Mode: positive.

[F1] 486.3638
99.0809	36
101.0602	140	C5H9O2+
101.0966	45	C6H13O+
102.0554	54
103.0758	999	C5H11O2+
115.0757	132	C6H11O2+
117.0913	538	C6H13O2+
118.0946	70
161.1173	395	C8H17O3+
175.1329	187	C9H19O3+
176.1364	46
219.1591	125	C11H23O4+
233.1749	75	C12H25O4+
277.2010	39
426.3144	76
469.3369	82	C23H49O9+ (NH3 lost)
What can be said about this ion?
C23H52NO9+; most likely C23H48O9 as [M+NH4]+. No structure assigned. It comes off at 433 s.

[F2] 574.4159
75.0447	316	C3H7O2+
85.0653	47	C5H9O+
87.0446	76	C4H7O2+
87.0811	50	C5H11O+
89.0603	508	C4H9O2+
97.0652	135	C6H9O+
99.0809	190	C6H11O+
101.0602	286	C5H9O2+
101.0965	63	C6H13O+
103.0758	999	C5H11O2+
113.0601	143	C6H9O2+
115.0757	490	C6H11O2+
117.0913	528	C6H13O2+
133.0861	617	C6H13O3+
147.1016	339	C7H15O3+
159.1017	38
161.1173	390	C8H17O3+
173.1174	314	C9H17O3+
175.1329	158	C9H19O3+
191.1278	342	C9H19O4+
205.1434	161	C10H21O4+
219.1591	137	C11H23O4+
231.1590	36
249.1698	148	C12H25O5+
263.1851	51	C13H27O5+
307.2114	89	C15H31O6+
365.2534	49
557.3903	104	C27H57O11+ (NH3 lost)
Annotation?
C27H60NO11+; most likely C27H56O11 as [M+NH4]+. No structure assigned. Likely class: Organooxygen compounds. It comes off at 427 s.

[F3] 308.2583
84.0813	55	C5H10N+
86.0605	66	C4H8NO+
87.0445	145	C4H7O2+
98.0604	149	C5H8NO+
102.0553	91	C4H8NO2+
104.0709	650	C4H10NO2+
116.0708	434	C5H10NO2+
151.0753	84	C9H11O2+
152.0787	83
152.1066	50	C9H14NO+
166.1588	48	C11H20N+
170.1175	449	C9H16NO2+
172.1331	429	C9H18NO2+
184.1331	223	C10H18NO2+
190.1308	33
208.1413	52
238.1799	335	C14H24NO2+ (C5H10 lost)
240.1956	878	C14H26NO2+ (C5H8 lost)
308.2580	999	C19H34NO2+ precursor
Best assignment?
The ion is C19H34NO2+. It comes off at 428 s.

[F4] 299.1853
83.0861	251	C6H11+
95.0860	272	C7H11+
107.0859	418	C8H11+
109.0651	242	C7H9O+
109.1015	851	C8H13+
111.0444	236	C6H7O2+
111.0807	215	C7H11O+
113.0600	213	C6H9O2+
119.0857	239	C9H11+
121.1014	497
123.0806	451
125.0599	260	C7H9O2+
125.0962	503	C8H13O+
127.0755	293	C7H11O2+
135.0805	400	C9H11O+
137.0961	834	C9H13O+
143.1067	207	C8H15O2+
153.0910	213	C9H13O2+
155.1066	420	C9H15O2+
175.1481	273	C13H19+
183.1017	288	C10H15O3+
193.1587	427	C13H21O+
217.1587	376	C15H21O+ (CH6O4 lost)
235.1691	697	C15H23O2+ (CH2O2 + H2O lost)
245.1535	999	C16H21O2+ (3 H2O lost)
253.1796	552	C15H25O3+ (CH2O2 lost)
263.1642	567	C16H23O3+ (2 H2O lost)
281.1753	631	C16H25O4+ (H2O lost)
Best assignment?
The ion is C16H27O5+. It comes off at 437 s.

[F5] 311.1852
81.0705	145	C6H9+
85.0653	168	C5H9O+
93.0704	168	C7H9+
95.0860	471	C7H11+
97.0652	698	C6H9O+
99.0445	300	C5H7O2+
107.0858	262	C8H11+
109.0651	221	C7H9O+
109.1015	412	C8H13+
111.0807	249	C7H11O+
113.0600	348	C6H9O2+
115.0756	399	C6H11O2+
119.0857	231	C9H11+
121.1013	356
123.0806	999
123.1169	167	C9H15+
125.0962	241	C8H13O+
133.1012	172	C10H13+
135.1168	167	C10H15+
137.0961	324	C9H13O+
139.0753	163	C8H11O2+
149.1325	161	C11H17+
159.1168	165	C12H15+
183.1018	197	C10H15O3+
247.1693	161	C16H23O2+ (CH2O2 + H2O lost)
251.1637	160	C15H23O3+ (C2H4O2 lost)
275.1638	204	C17H23O3+ (2 H2O lost)
293.1741	202
Which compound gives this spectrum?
The ion is C17H27O5+. It comes off at 442 s.

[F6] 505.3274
98.0957	35
177.0909	37
248.2007	37
389.2800	72	C23H37N2O3+
425.3158	57
469.3060	395	C28H41N2O4+ (2 H2O lost)
487.3167	999	C28H43N2O5+ (H2O lost)
505.3288	744	C28H45N2O6+ precursor
What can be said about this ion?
The ion is C28H45N2O6+. It comes off at 443 s.

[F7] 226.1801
79.0547	54	C6H7+
81.0703	261	C6H9+
83.0859	228	C6H11+
93.0702	112	C7H9+
95.0858	235	C7H11+
97.0650	68	C6H9O+
97.1014	167	C7H13+
100.0759	57	C5H10NO+
107.0856	207	C8H11+
109.1012	54	C8H13+
110.0965	53	C7H12N+
111.0805	78	C7H11O+
114.0914	59	C6H12NO+
121.1011	177
124.1120	91	C8H14N+
125.0960	41	C8H13O+
131.0853	48	C10H11+ (C3H13NO2 lost)
135.1166	52	C10H15+ (C3H9NO2 lost)
138.1274	64	C9H16N+ (C4H8O2 lost)
163.1478	354	C12H19+ (CH5NO2 lost)
173.1322	99	C13H17+ (2 H2O + NH3 lost)
180.1742	805	C12H22N+ (CH2O2 lost)
181.1582	125	C12H21O+ (CH3NO lost)
190.1583	41
198.1848	104	C12H24NO+ (CO lost)
208.0520	114
208.1690	130	C13H22NO+ (H2O lost)
226.1796	999	C13H24NO2+ precursor
Which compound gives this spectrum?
The ion is C13H24NO2+. It comes off at 444 s.
Candidates, with the chance of each: 13-amino-13-oxotridecanoic acid, NC(=O)CCCCCCCCCCCC(=O)O as [M+H-H2O]+ (in silico), p=0.09; azacyclotetradecane-2,14-dione, O=C1CCCCCCCCCCCC(=O)N1 as [M+H]+, p=0.03; 12-(methylamino)-12-oxododecanoic acid, CNC(=O)CCCCCCCCCCC(=O)O as [M+H-H2O]+, p=0.03; other, p=0.85

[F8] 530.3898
89.0602	356	C4H9O2+
101.0602	184	C5H9O2+
103.0758	999	C5H11O2+
115.0756	82	C6H11O2+
117.0913	338	C6H13O2+
147.1016	333	C7H15O3+
161.1173	343	C8H17O3+
175.1329	122	C9H19O3+
205.1434	133	C10H21O4+
219.1591	114	C11H23O4+
233.1747	40	C12H25O4+
263.1853	47	C13H27O5+
277.2011	30
513.3632	58	C25H53O10+ (NH3 lost)
Identity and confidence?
C25H56NO10+; most likely C25H52O10 as [M+NH4]+. No structure assigned. Likely class: Organooxygen compounds. It comes off at 431 s.

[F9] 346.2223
75.0447	102	C3H7O2+
81.0705	84	C6H9+
85.0653	57	C5H9O+
93.0704	92	C7H9+
95.0860	999	C7H11+
97.0653	413	C6H9O+
99.0445	83	C5H7O2+
99.0809	86	C6H11O+
101.0602	121	C5H9O2+
107.0859	95	C8H11+
109.0651	96	C7H9O+
109.1015	249	C8H13+
111.0808	287	C7H11O+
113.0600	56	C6H9O2+
115.0757	73	C6H11O2+
117.0549	134	C5H9O3+
119.0857	69	C9H11+
121.1014	125
123.0806	179
123.1169	52	C9H15+
125.0963	58	C8H13O+
133.1012	54	C10H13+
137.0962	206	C9H13O+
169.0862	70	C9H13O3+
247.1693	83	C16H23O2+ (CH9NO4 lost)
275.1619	98
293.1722	96
311.1818	73
What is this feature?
C17H32NO6+; most likely C17H28O6 as [M+NH4]+. No structure assigned. It comes off at 436 s.

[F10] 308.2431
81.0704	166	C6H9+
87.0446	31
97.0652	94	C6H9O+
99.0808	397	C6H11O+
101.0965	117	C6H13O+
115.0756	420	C6H11O2+
117.0912	273	C6H13O2+
157.1223	999	C9H17O2+
175.1328	120	C9H19O3+
215.1640	62	C12H23O3+ (C3H11NO2 lost)
291.2163	573	C15H31O5+ (NH3 lost)
Annotation?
C15H34NO5+; most likely C15H30O5 as [M+NH4]+. No structure assigned. It comes off at 440 s.

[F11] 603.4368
93.0704	12
95.0860	11
96.0813	18	C6H10N+
105.0703	15	C8H9+
107.0860	16	C8H11+
119.0857	16	C9H11+
133.1011	16	C10H13+
140.1071	19	C8H14NO+
143.0858	11
153.1151	19
166.1228	12
246.2216	142	C17H28N+
262.2161	11
264.2321	220	C17H30NO+
508.3779	35	C30H52O6+•
526.3889	29	C33H52NO4+ (C2H7NO2 lost)
553.3286	11
567.4156	104	C35H55N2O4+ (2 H2O lost)
585.3550	11
585.4266	341	C35H57N2O5+ (H2O lost)
603.4387	999	C35H59N2O6+ precursor
Best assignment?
The ion is C35H59N2O6+. It comes off at 428 s.

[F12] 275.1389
91.0547	41	C7H7+
93.0703	95	C7H9+
108.0811	239	C7H10N+
136.0757	781	C8H10NO+
140.0704	35	C7H10NO2+
152.0706	432	C8H10NO2+
247.1444	96	C14H19N2O2+ (CO lost)
257.1262	50
257.1542	23
258.1123	86	C15H16NO3+ (NH3 lost)
275.1390	999	C15H19N2O3+ precursor
What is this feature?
C15H19N2O3+; most likely C15H18N2O3 as [M+H]+. No structure assigned. It comes off at 429 s.

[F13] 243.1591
81.0704	49	C6H9+
83.0860	30	C6H11+
95.0859	113	C7H11+
105.0702	55	C8H9+
107.0858	107	C8H11+
109.1014	129	C8H13+
113.0599	263	C6H9O2+
119.0857	128	C9H11+
121.1013	377
123.0806	48
123.1169	241	C9H15+
129.0910	49
137.0960	75	C9H13O+
141.0909	42	C8H13O2+
151.1480	136	C11H19+ (C2H4O4 lost)
161.1323	497	C12H17+ (CH6O4 lost)
169.0860	44
179.1429	999	C12H19O+ (CH2O2 + H2O lost)
189.1272	32	C13H17O+ (3 H2O lost)
197.1534	283	C12H21O2+ (CH2O2 lost)
207.1378	173	C13H19O2+ (2 H2O lost)
225.1474	39
243.1583	140	C13H23O4+ precursor
Best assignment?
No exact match. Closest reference: FA 12:2;O2 ([M+H]+ 229.1434), shifted by +14.0157 (+CH2). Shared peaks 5, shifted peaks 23. So [M+H]+ of C13H22O4. The scaffold is a hypothesis. It comes off at 435 s.

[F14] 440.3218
87.0446	31
97.0653	164	C6H9O+
99.0809	40
101.0965	48	C6H13O+
115.0757	999	C6H11O2+
117.0913	789	C6H13O2+
173.1173	102	C9H17O3+
175.1329	271	C9H19O3+
231.1591	107	C12H23O4+
233.1747	90	C12H25O4+
289.2009	32
What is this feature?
C21H46NO8+; most likely C21H42O8 as [M+NH4]+. No structure assigned. Likely class: Organooxygen compounds. It comes off at 436 s.
Candidates for C21H42O8 [M+NH4]+, with the chance of each: CC(O)COC(C)COC(C)COC(C)COC(C)COC(C)COCC1CO1 (in silico), p=0.13; other, p=0.87

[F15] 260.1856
95.0859	53	C7H11+
107.0858	60	C8H11+
109.1014	58	C8H13+
113.0599	271	C6H9O2+
119.0857	66	C9H11+
121.1013	221
123.1169	143	C9H15+
129.0910	42	C7H13O2+
137.0960	41	C9H13O+
151.1480	99	C11H19+
161.1323	352	C12H17+ (CH9NO4 lost)
179.1429	999	C12H19O+ (CH7NO3 lost)
197.1536	500	C12H21O2+ (CH5NO2 lost)
207.1378	111	C13H19O2+ (2 H2O + NH3 lost)
225.1484	48	C13H21O3+ (H2O + NH3 lost)
243.1588	759	C13H23O4+ (NH3 lost)
What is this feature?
The ion is C13H26NO4+. It comes off at 441 s.

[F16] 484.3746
81.0704	36
83.0861	248	C6H11+
97.0652	101	C6H9O+
100.1125	651	C6H14N+
101.0601	222	C5H9O2+
103.0757	391	C5H11O2+
109.0650	37
115.0756	486	C6H11O2+
117.0912	249	C6H13O2+
121.1014	85
138.1278	136	C9H16N+
161.1172	191	C8H17O3+
166.1226	114	C10H16NO+
175.1328	74	C9H19O3+
184.1332	485	C10H18NO2+
219.1589	93	C11H23O4+
249.1849	69	C16H25O2+
265.2273	421	C16H29N2O+
266.2113	999	C16H28NO2+
282.2539	94	C16H32N3O+
283.2379	691	C16H31N2O2+
284.2218	448	C16H30NO3+
300.2643	128	C16H34N3O2+
301.2484	166	C16H33N2O3+
448.3534	118	C26H46N3O3+ (2 H2O lost)
466.3640	433	C26H48N3O4+ (H2O lost)
467.3481	144	C26H47N2O5+ (NH3 lost)
484.3748	683	C26H50N3O5+ precursor
What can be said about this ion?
C26H50N3O5+; most likely C26H49N3O5 as [M+H]+. No structure assigned. It comes off at 437 s.

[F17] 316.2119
83.0861	123	C6H11+
95.0860	116	C7H11+
107.0859	186	C8H11+
109.0651	128	C7H9O+
109.1015	443	C8H13+
111.0443	115	C6H7O2+
111.0807	137	C7H11O+
113.0600	137	C6H9O2+
119.0857	109	C9H11+
123.0806	119
125.0962	251	C8H13O+
127.0755	177	C7H11O2+
135.0805	212	C9H11O+
137.0961	392	C9H13O+
143.1066	127	C8H15O2+
153.0910	196	C9H13O2+
155.1066	299	C9H15O2+
175.1481	158	C13H19+
189.1637	104	C14H21+
193.1588	295	C13H21O+
211.1693	112	C13H23O2+
217.1586	243	C15H21O+ (CH9NO4 lost)
235.1691	600	C15H23O2+ (CH7NO3 lost)
245.1535	722	C16H21O2+ (H9NO3 lost)
253.1797	652	C15H25O3+ (CH5NO2 lost)
263.1641	685	C16H23O3+ (2 H2O + NH3 lost)
281.1746	999	C16H25O4+ (H2O + NH3 lost)
299.1849	769	C16H27O5+ (NH3 lost)
What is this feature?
The ion is C16H30NO5+. It comes off at 434 s.

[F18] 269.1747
95.0860	151	C7H11+
97.0652	135	C6H9O+
107.0858	153	C8H11+
109.0651	89	C7H9O+
109.1015	250	C8H13+
113.0600	430	C6H9O2+
115.0756	121	C6H11O2+
119.0857	97	C9H11+
121.1014	212
123.0806	999
123.1169	124	C9H15+
125.0962	108	C8H13O+
133.1012	103	C10H13+
135.1168	158	C10H15+
137.0961	565	C9H13O+
147.1168	260	C11H15+
173.1325	133	C13H17+ (C2H8O4 lost)
175.1117	88	C12H15O+ (C3H10O3 lost)
187.1481	188	C14H19+ (CH6O4 lost)
191.1430	189	C13H19O+ (C2H6O3 lost)
193.1223	122	C12H17O2+ (C3H8O2 lost)
205.1586	122	C14H21O+ (CH2O2 + H2O lost)
209.1531	90	C13H21O2+ (C2H4O2 lost)
215.1430	91	C15H19O+ (3 H2O lost)
223.1690	237	C14H23O2+ (CH2O2 lost)
233.1535	314	C15H21O2+ (2 H2O lost)
251.1639	238	C15H23O3+ (H2O lost)
269.1741	92	C15H25O4+ precursor
Which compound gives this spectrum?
The ion is C15H25O4+. It comes off at 438 s.

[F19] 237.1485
81.0705	208	C6H9+
93.0704	224	C7H9+
95.0860	355	C7H11+
97.0652	212	C6H9O+
107.0859	668	C8H11+
109.0651	253	C7H9O+
109.1015	470	C8H13+
119.0858	373	C9H11+
121.1014	591
123.0806	453
133.1013	350	C10H13+
135.0805	251	C9H11O+
135.1169	257	C10H15+
137.0961	551	C9H13O+
139.0755	219	C8H11O2+ (C6H10O lost)
149.0961	226	C10H13O+ (C4H8O2 lost)
149.1326	241	C11H17+ (C3H4O3 lost)
159.1169	574	C12H15+ (C2H6O3 lost)
161.0961	328	C11H13O+ (C3H8O2 lost)
161.1324	232	C12H17+ (C2H4O3 lost)
163.1481	222	C12H19+ (C2H2O3 lost)
173.1325	470	C13H17+ (CH2O2 + H2O lost)
177.1274	511	C12H17O+ (C2H4O2 lost)
179.1067	840	C11H15O2+ (C3H6O lost)
191.1430	729	C13H19O+ (CH2O2 lost)
201.1275	282	C14H17O+ (2 H2O lost)
219.1380	999	C14H19O2+ (H2O lost)
237.1484	890	C14H21O3+ precursor
Annotation?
C14H21O3+; most likely C14H20O3 as [M+H]+. No structure assigned. It comes off at 444 s.
Candidates for C14H20O3 [M+H]+, with the chance of each: CC(=O)C=C(C)C12OOC(C=C1C)CC2(C)C, p=0.17; foedanolide, CCCCC1C(=O)C(C)=C(C)C12CCC(=O)O2, p=0.04; other, p=0.79

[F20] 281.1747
81.0705	410	C6H9+
93.0704	289	C7H9+
95.0860	694	C7H11+
99.0809	796	C6H11O+
107.0859	606	C8H11+
109.0651	451	C7H9O+
109.1015	811	C8H13+
111.0807	385	C7H11O+
113.0600	304	C6H9O2+
119.0857	443	C9H11+
121.1014	724
123.0806	999
123.1170	489	C9H15+
133.1012	402	C10H13+
135.0805	327	C9H11O+
137.0961	630	C9H13O+
147.1168	382	C11H15+
159.1168	421	C12H15+
161.1326	314	C12H17+
163.1117	309	C11H15O+
183.1743	320	C12H23O+ (C4H2O3 lost)
203.1430	296	C14H19O+ (C2H6O3 lost)
205.1224	301	C13H17O2+ (C3H8O2 lost)
217.1585	455	C15H21O+ (CH2O2 + H2O lost)
235.1691	558	C15H23O2+ (CH2O2 lost)
245.1535	804	C16H21O2+ (2 H2O lost)
263.1640	929	C16H23O3+ (H2O lost)
281.1739	807	C16H25O4+ precursor
Annotation?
The ion is C16H25O4+. Possibly an in-source product of F17. It comes off at 435 s.

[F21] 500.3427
87.0446	639	C4H7O2+
89.0603	49	C4H9O2+
101.0602	999	C5H9O2+
103.0758	165	C5H11O2+
115.0757	42	C6H11O2+
117.0549	279	C5H9O3+
117.0913	48	C6H13O2+
131.0704	286	C6H11O3+
147.1019	37
161.1173	37
500.3404	109	C23H50NO10+ precursor
Which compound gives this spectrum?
C23H50NO10+; most likely C23H46O10 as [M+NH4]+. No structure assigned. It comes off at 435 s.
Candidates for C23H46O10 [M+NH4]+, with the chance of each: CCCCOCCOCCOCCOCCOCCOCCOCCOCCC(=O)OCC, p=0.20; CCC(C)COCCOCCOCCOCCOCCOCCOCCOCCC(=O)OC, p=0.04; other, p=0.76

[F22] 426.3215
81.0705	121	C6H9+
84.0813	73	C5H10N+
88.0398	296	C3H6NO2+
93.0703	89	C7H9+
95.0860	199	C7H11+
97.0652	87	C6H9O+
101.0601	280	C5H9O2+
103.0758	74	C5H11O2+
107.0859	199	C8H11+
109.1015	261	C8H13+
115.0756	273	C6H11O2+
117.0912	112	C6H13O2+
119.0857	91	C9H11+
121.1014	119
123.1170	85	C9H15+
133.1012	71	C10H13+
135.1168	73	C10H15+
137.0961	439	C9H13O+
163.1116	145	C11H15O+
170.1175	335	C9H16NO2+
254.2112	247	C15H28NO2+
295.2112	142
346.3100	107
366.3002	91	C22H40NO3+ (C2H4O2 lost)
372.2892	134
390.3002	176	C24H40NO3+ (2 H2O lost)
408.3112	80	C24H42NO4+ (H2O lost)
426.3214	999	C24H44NO5+ precursor
Which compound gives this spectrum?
The ion is C24H44NO5+. It comes off at 434 s.

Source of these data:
Source given for the study: Bacillariophyta
Instrument: Q Exactive
Preparation in this study: Culture extracts concentrated by PPL solid-phase extraction; analysed on a Q Exactive LC-MS.
Study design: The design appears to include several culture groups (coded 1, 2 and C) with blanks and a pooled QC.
Extract: PPL solid-phase extraction
Data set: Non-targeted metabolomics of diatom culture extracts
